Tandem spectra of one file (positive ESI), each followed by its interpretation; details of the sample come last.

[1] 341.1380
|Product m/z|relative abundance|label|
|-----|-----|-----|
|119.049|339|C8H7O+|
|129.070|256|C10H9+|
|131.049|205|C9H7O+|
|137.060|1000|C8H9O2+|
|147.044|331|C9H7O2+|
|151.039|596|C8H7O3+|
|151.075|127|C9H11O2+|
|157.065|288|C11H9O+|
|161.060|200|C10H9O2+|
|162.068|328|C10H10O2+•|
|163.075|138|C10H11O2+|
|189.091|393|C12H13O2+|
|203.085|304|C16H11+|
|217.086|279|C13H13O3+|
|219.081|126|C16H11O+|
|231.080|275|C17H11O+|
|248.083|175|C17H12O2+•|
|263.107|263|C18H15O2+|
|276.079|121|C18H12O3+•|
|291.101|588|C19H15O3+|
|323.128|135|C20H19O4+|
|341.138|968|C20H21O5+ precursor|
Which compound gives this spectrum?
Composition C20H21O5+; not identified further. Energy setting: 27.5.

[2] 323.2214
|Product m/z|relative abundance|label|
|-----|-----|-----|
|67.055|759|C5H7+|
|69.071|328|C5H9+|
|79.055|760|C6H7+|
|81.070|710|C6H9+|
|91.055|826|C7H7+|
|93.070|831|C7H9+|
|95.086|429|C7H11+|
|97.065|340|C6H9O+|
|105.070|873|C8H9+|
|107.086|409|C8H11+|
|119.086|689|C9H11+|
|121.101|384|C9H13+|
|131.085|381|C10H11+|
|133.101|1000|C10H13+|
|135.117|462|C10H15+|
|145.101|409|C11H13+|
|147.117|906|C11H15+|
|149.060|293|C9H9O2+|
|171.116|409|C13H15+|
|203.180|297|C15H23+|
|213.164|657|C16H21+|
|231.174|920|C16H23O+|
Best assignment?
Composition C19H31O4+; not identified further. Energy setting: 27.5.

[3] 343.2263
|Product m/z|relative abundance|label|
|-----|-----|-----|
|67.055|290|C5H7+|
|71.050|217|C4H7O+|
|79.055|271|C6H7+|
|81.070|338|C6H9+|
|91.055|378|C7H7+|
|93.070|763|C7H9+|
|95.050|652|C6H7O+|
|95.086|891|C7H11+|
|105.070|921|C8H9+|
|107.086|648|C8H11+|
|109.065|210|C7H9O+|
|117.070|374|C9H9+|
|119.086|307|C9H11+|
|123.081|322|C8H11O+|
|133.101|228|C10H13+|
|135.080|273|C9H11O+|
|145.101|1000|C11H13+|
|151.075|624|C9H11O2+|
|163.112|755|C11H15O+|
|165.091|234|C10H13O2+|
|221.153|365|C14H21O2+|
|343.226|970|C22H31O3+ precursor|
Which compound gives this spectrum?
Composition C22H31O3+; not identified further. Energy setting: 27.5.

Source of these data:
Organism listed for the study: Oenanthe javanica
Instrument: Q Exactive
Dataset: Reference metabolome of Oenanthe javanica, several tissues, redundant spectra removed
